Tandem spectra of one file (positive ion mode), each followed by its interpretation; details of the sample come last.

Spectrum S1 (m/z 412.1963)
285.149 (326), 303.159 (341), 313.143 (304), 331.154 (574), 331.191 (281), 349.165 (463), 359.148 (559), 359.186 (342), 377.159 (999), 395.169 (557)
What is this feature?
Likely formula C20H26O8 ([M+NH4]+, ion C20H30NO8+). Estimated probability 0.96. RT = 383 s.
Peak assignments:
- m/z 377.159 C20H25O7+ (H2O + NH3 lost)
- m/z 349.165 C19H25O6+ (CH5NO2 lost)
- m/z 331.154 C19H23O5+ (CH7NO3 lost)
- m/z 313.143 C19H21O4+ (CH9NO4 lost)
- m/z 303.159 C18H23O4+
- m/z 285.149 C18H21O3+

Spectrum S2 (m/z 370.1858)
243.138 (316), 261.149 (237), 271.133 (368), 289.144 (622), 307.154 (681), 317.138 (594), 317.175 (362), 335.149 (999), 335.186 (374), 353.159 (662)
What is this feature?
Likely formula C18H24O7 ([M+NH4]+, ion C18H28NO7+). Estimated probability 0.97. RT = 365 s.
Peak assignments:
- m/z 353.159 C18H25O7+ (NH3 lost)
- m/z 335.149 C18H23O6+ (H2O + NH3 lost)
- m/z 317.138 C18H21O5+ (2 H2O + NH3 lost)
- m/z 307.154 C17H23O5+ (CH5NO2 lost)
- m/z 289.144 C17H21O4+ (CH7NO3 lost)
- m/z 271.133 C17H19O3+ (CH9NO4 lost)
- m/z 261.149 C16H21O3+
- m/z 243.138 C16H19O2+

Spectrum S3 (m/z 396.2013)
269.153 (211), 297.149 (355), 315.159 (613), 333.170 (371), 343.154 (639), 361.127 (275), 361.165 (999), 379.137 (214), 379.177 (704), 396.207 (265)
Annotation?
Likely formula C20H26O7 ([M+NH4]+, ion C20H30NO7+). Estimated probability 0.97. RT = 373 s.
Peak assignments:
- m/z 396.207 precursor
- m/z 361.165 C20H25O6+ (H2O + NH3 lost)
- m/z 343.154 C20H23O5+ (2 H2O + NH3 lost)
- m/z 333.170 C19H25O5+ (CH5NO2 lost)
- m/z 315.159 C19H23O4+ (CH7NO3 lost)
- m/z 297.149 C19H21O3+ (CH9NO4 lost)
- m/z 269.153 C18H21O2+

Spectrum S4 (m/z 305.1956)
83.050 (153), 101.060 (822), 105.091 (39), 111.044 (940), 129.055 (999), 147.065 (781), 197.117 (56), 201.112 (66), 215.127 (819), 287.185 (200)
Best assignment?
Likely formula C15H28O6 ([M+H]+, ion C15H29O6+). Class: Fatty Acyls. Estimated probability 1.00. RT = 383 s.
Ranked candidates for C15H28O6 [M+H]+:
- 0.09 CC(C)(CO)COC(=O)CCCCC(=O)OCCCCO (in silico)
- 0.06 O=C(CCCCC(=O)OCCCCCO)OCCCCO (in silico)
- 0.85 none of these
Peak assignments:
- m/z 287.185 C15H27O5+ (H2O lost)
- m/z 215.127 C11H19O4+ (C4H10O2 lost)
- m/z 201.112 C10H17O4+
- m/z 147.065 C6H11O4+
- m/z 129.055 C6H9O3+
- m/z 111.044 C6H7O2+
- m/z 101.060 C5H9O2+
- m/z 83.050 C5H7O+

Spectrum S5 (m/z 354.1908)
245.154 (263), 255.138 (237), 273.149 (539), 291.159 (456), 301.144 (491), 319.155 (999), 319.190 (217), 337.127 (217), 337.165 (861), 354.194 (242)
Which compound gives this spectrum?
Ion formula C18H28NO6+; adduct and structure open. Estimated probability 1.00. RT = 366 s.
Peak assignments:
- m/z 354.194 precursor
- m/z 337.165 C18H25O6+ (NH3 lost)
- m/z 319.155 C18H23O5+ (H2O + NH3 lost)
- m/z 301.144 C18H21O4+ (2 H2O + NH3 lost)
- m/z 291.159 C17H23O4+ (CH5NO2 lost)
- m/z 273.149 C17H21O3+ (CH7NO3 lost)
- m/z 255.138 C17H19O2+ (CH9NO4 lost)
- m/z 245.154 C16H21O2+

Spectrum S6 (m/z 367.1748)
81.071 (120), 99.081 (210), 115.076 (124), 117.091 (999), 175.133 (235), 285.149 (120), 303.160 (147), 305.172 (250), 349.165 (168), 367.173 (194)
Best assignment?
Ion formula C19H27O7+; adduct and structure open. Estimated probability 1.00. RT = 381 s.
Peak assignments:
- m/z 367.173 precursor
- m/z 349.165 C19H25O6+ (H2O lost)
- m/z 303.160 C18H23O4+ (CH2O2 + H2O lost)
- m/z 285.149 C18H21O3+ (CH6O4 lost)
- m/z 175.133 C9H19O3+
- m/z 117.091 C6H13O2+
- m/z 115.076 C6H11O2+
- m/z 99.081 C6H11O+
- m/z 81.071 C6H9+

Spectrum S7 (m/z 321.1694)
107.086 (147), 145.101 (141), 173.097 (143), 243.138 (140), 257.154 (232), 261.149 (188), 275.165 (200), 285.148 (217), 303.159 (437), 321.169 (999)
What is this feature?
Ion formula C18H25O5+; adduct and structure open. Estimated probability 1.00. RT = 382 s.
Peak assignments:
- m/z 321.169 precursor
- m/z 303.159 C18H23O4+ (H2O lost)
- m/z 285.148 C18H21O3+ (2 H2O lost)
- m/z 275.165 C17H23O3+ (CH2O2 lost)
- m/z 261.149 C16H21O3+ (C2H4O2 lost)
- m/z 257.154 C17H21O2+ (CH2O2 + H2O lost)
- m/z 243.138 C16H19O2+ (C2H6O3 lost)
- m/z 173.097 C12H13O+
- m/z 145.101 C11H13+
- m/z 107.086 C8H11+

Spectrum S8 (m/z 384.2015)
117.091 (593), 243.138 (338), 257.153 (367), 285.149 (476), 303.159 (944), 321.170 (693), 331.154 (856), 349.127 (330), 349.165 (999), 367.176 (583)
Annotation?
Likely formula C19H26O7 ([M+NH4]+, ion C19H30NO7+). Estimated probability 0.96. RT = 366 s.
Peak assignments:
- m/z 367.176 C19H27O7+ (NH3 lost)
- m/z 349.165 C19H25O6+ (H2O + NH3 lost)
- m/z 331.154 C19H23O5+ (2 H2O + NH3 lost)
- m/z 321.170 C18H25O5+ (CH5NO2 lost)
- m/z 303.159 C18H23O4+ (CH7NO3 lost)
- m/z 285.149 C18H21O3+ (CH9NO4 lost)
- m/z 257.153 C17H21O2+
- m/z 243.138 C16H19O2+
- m/z 117.091 C6H13O2+

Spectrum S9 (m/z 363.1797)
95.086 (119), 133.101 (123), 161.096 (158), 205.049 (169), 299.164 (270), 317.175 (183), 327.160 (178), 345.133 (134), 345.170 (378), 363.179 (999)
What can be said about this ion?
Ion formula C20H27O6+; adduct and structure open. Estimated probability 1.00. RT = 383 s.
Peak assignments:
- m/z 363.179 precursor
- m/z 345.170 C20H25O5+ (H2O lost)
- m/z 327.160 C20H23O4+ (2 H2O lost)
- m/z 317.175 C19H25O4+ (CH2O2 lost)
- m/z 299.164 C19H23O3+ (CH2O2 + H2O lost)
- m/z 205.049 C11H9O4+
- m/z 161.096 C11H13O+
- m/z 133.101 C10H13+
- m/z 95.086 C7H11+

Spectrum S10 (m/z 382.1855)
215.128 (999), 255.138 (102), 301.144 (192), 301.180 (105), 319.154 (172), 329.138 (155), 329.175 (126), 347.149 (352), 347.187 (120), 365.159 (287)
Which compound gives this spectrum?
Likely formula C19H24O7 ([M+NH4]+, ion C19H28NO7+). Estimated probability 0.93. RT = 371 s.
Peak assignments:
- m/z 365.159 C19H25O7+ (NH3 lost)
- m/z 347.149 C19H23O6+ (H2O + NH3 lost)
- m/z 329.138 C19H21O5+ (2 H2O + NH3 lost)
- m/z 319.154 C18H23O5+ (CH5NO2 lost)
- m/z 301.144 C18H21O4+ (CH7NO3 lost)
- m/z 255.138 C17H19O2+
- m/z 215.128 C11H19O4+

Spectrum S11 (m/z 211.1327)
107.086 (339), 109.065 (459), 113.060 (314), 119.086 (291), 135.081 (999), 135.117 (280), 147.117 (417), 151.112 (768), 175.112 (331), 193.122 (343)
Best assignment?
Ion formula C12H19O3+; adduct and structure open. Estimated probability 1.00. RT = 385 s.
Peak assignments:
- m/z 193.122 C12H17O2+ (H2O lost)
- m/z 175.112 C12H15O+ (2 H2O lost)
- m/z 151.112 C10H15O+ (C2H4O2 lost)
- m/z 147.117 C11H15+ (CH2O2 + H2O lost)
- m/z 135.117 C10H15+ (C2H4O3 lost)
- m/z 135.081 C9H11O+ (C3H8O2 lost)
- m/z 119.086 C9H11+ (C3H8O3 lost)
- m/z 113.060 C6H9O2+ (C6H10O lost)
- m/z 109.065 C7H9O+
- m/z 107.086 C8H11+

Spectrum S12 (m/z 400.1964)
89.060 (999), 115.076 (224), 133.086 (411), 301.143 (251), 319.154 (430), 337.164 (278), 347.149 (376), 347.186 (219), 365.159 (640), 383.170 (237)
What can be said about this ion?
Likely formula C19H26O8 ([M+NH4]+, ion C19H30NO8+). Estimated probability 0.91. RT = 376 s.
Peak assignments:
- m/z 383.170 C19H27O8+ (NH3 lost)
- m/z 365.159 C19H25O7+ (H2O + NH3 lost)
- m/z 347.149 C19H23O6+ (2 H2O + NH3 lost)
- m/z 337.164 C18H25O6+ (CH5NO2 lost)
- m/z 319.154 C18H23O5+ (CH7NO3 lost)
- m/z 301.143 C18H21O4+ (CH9NO4 lost)
- m/z 133.086 C6H13O3+
- m/z 115.076 C6H11O2+
- m/z 89.060 C4H9O2+

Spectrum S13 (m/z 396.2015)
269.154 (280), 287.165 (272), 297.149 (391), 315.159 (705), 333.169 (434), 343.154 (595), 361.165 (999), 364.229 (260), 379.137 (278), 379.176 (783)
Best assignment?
Likely formula C20H26O7 ([M+NH4]+, ion C20H30NO7+). Estimated probability 0.96. RT = 379 s.
Peak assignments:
- m/z 379.176 C20H27O7+ (NH3 lost)
- m/z 361.165 C20H25O6+ (H2O + NH3 lost)
- m/z 343.154 C20H23O5+ (2 H2O + NH3 lost)
- m/z 333.169 C19H25O5+ (CH5NO2 lost)
- m/z 315.159 C19H23O4+ (CH7NO3 lost)
- m/z 297.149 C19H21O3+ (CH9NO4 lost)
- m/z 287.165 C18H23O3+
- m/z 269.154 C18H21O2+

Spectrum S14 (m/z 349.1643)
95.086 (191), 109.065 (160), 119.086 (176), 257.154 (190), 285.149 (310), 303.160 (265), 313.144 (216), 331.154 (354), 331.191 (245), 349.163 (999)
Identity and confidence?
Ion formula C19H25O6+; adduct and structure open. Estimated probability 1.00. RT = 371 s.
Peak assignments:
- m/z 349.163 precursor
- m/z 331.154 C19H23O5+ (H2O lost)
- m/z 313.144 C19H21O4+ (2 H2O lost)
- m/z 303.160 C18H23O4+ (CH2O2 lost)
- m/z 285.149 C18H21O3+ (CH2O2 + H2O lost)
- m/z 257.154 C17H21O2+ (C2H4O4 lost)
- m/z 119.086 C9H11+
- m/z 109.065 C7H9O+
- m/z 95.086 C7H11+

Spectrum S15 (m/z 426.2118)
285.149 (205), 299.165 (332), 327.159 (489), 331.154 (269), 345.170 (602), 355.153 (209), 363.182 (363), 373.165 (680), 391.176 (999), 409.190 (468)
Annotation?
Likely formula C21H28O8 ([M+NH4]+, ion C21H32NO8+). Estimated probability 0.96. RT = 374 s.
Peak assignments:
- m/z 391.176 C21H27O7+ (H2O + NH3 lost)
- m/z 373.165 C21H25O6+ (2 H2O + NH3 lost)
- m/z 345.170 C20H25O5+ (CH7NO3 lost)
- m/z 331.154 C19H23O5+ (C2H9NO3 lost)
- m/z 327.159 C20H23O4+ (CH9NO4 lost)
- m/z 299.165 C19H23O3+
- m/z 285.149 C18H21O3+

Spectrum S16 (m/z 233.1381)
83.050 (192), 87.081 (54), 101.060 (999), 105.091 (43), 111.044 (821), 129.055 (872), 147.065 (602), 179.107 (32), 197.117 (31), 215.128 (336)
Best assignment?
Likely formula C11H20O5 ([M+H]+, ion C11H21O5+). Class: Hydroxy acids and derivatives. Estimated probability 1.00. RT = 384 s.
Ranked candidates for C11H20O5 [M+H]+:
- 0.32 neopentyl glycol adipate, CC(C)(CO)COC(=O)CCCCC(=O)O
- 0.04 6-(3-hydroxypentoxy)-6-oxohexanoic acid, CCC(O)CCOC(=O)CCCCC(=O)O
- 0.64 none of these
Peak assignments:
- m/z 215.128 C11H19O4+ (H2O lost)
- m/z 147.065 C6H11O4+ (C5H10O lost)
- m/z 129.055 C6H9O3+
- m/z 111.044 C6H7O2+
- m/z 105.091 C5H13O2+
- m/z 101.060 C5H9O2+
- m/z 87.081 C5H11O+
- m/z 83.050 C5H7O+

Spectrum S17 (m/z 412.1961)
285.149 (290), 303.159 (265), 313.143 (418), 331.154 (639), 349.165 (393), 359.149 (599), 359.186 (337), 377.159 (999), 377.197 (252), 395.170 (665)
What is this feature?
Likely formula C20H26O8 ([M+NH4]+, ion C20H30NO8+). Estimated probability 0.96. RT = 370 s.
Peak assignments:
- m/z 395.170 C20H27O8+ (NH3 lost)
- m/z 377.159 C20H25O7+ (H2O + NH3 lost)
- m/z 359.149 C20H23O6+ (2 H2O + NH3 lost)
- m/z 349.165 C19H25O6+ (CH5NO2 lost)
- m/z 331.154 C19H23O5+ (CH7NO3 lost)
- m/z 313.143 C19H21O4+ (CH9NO4 lost)
- m/z 303.159 C18H23O4+
- m/z 285.149 C18H21O3+

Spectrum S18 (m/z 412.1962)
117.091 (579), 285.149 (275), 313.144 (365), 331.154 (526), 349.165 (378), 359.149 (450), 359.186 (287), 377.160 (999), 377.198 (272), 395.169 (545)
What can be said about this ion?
Likely formula C20H26O8 ([M+NH4]+, ion C20H30NO8+). Estimated probability 0.96. RT = 377 s.
Peak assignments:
- m/z 377.160 C20H25O7+ (H2O + NH3 lost)
- m/z 359.149 C20H23O6+ (2 H2O + NH3 lost)
- m/z 349.165 C19H25O6+ (CH5NO2 lost)
- m/z 331.154 C19H23O5+ (CH7NO3 lost)
- m/z 313.144 C19H21O4+ (CH9NO4 lost)
- m/z 285.149 C18H21O3+
- m/z 117.091 C6H13O2+

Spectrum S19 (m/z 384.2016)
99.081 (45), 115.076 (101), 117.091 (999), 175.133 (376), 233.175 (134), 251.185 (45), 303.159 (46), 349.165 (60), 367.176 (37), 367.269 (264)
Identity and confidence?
Likely formula C19H26O7 ([M+NH4]+, ion C19H30NO7+). Estimated probability 0.90. RT = 380 s.
Peak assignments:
- m/z 349.165 C19H25O6+ (H2O + NH3 lost)
- m/z 303.159 C18H23O4+ (CH7NO3 lost)
- m/z 233.175 C12H25O4+
- m/z 175.133 C9H19O3+
- m/z 117.091 C6H13O2+
- m/z 115.076 C6H11O2+
- m/z 99.081 C6H11O+

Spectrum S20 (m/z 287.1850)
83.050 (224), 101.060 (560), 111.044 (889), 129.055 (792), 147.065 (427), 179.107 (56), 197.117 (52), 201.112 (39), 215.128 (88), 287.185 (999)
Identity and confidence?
Ion formula C15H27O5+; adduct and structure open. Estimated probability 0.99. RT = 384 s.
Peak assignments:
- m/z 287.185 precursor
- m/z 215.128 C11H19O4+ (C4H8O lost)
- m/z 201.112 C10H17O4+ (C5H10O lost)
- m/z 197.117 C11H17O3+ (C4H10O2 lost)
- m/z 147.065 C6H11O4+
- m/z 129.055 C6H9O3+
- m/z 111.044 C6H7O2+
- m/z 101.060 C5H9O2+
- m/z 83.050 C5H7O+

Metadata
Source given for the study: environmental samples
Mass spectrometer: Q Exactive
Extract: solid phase extraction (PPL), methanol elution
Setting: reef
Material: seawater dissolved organic matter
Depth (m): 10
Method: C18 reverse phase, Q Exactive
Title: DOM samples from Aruba 2019
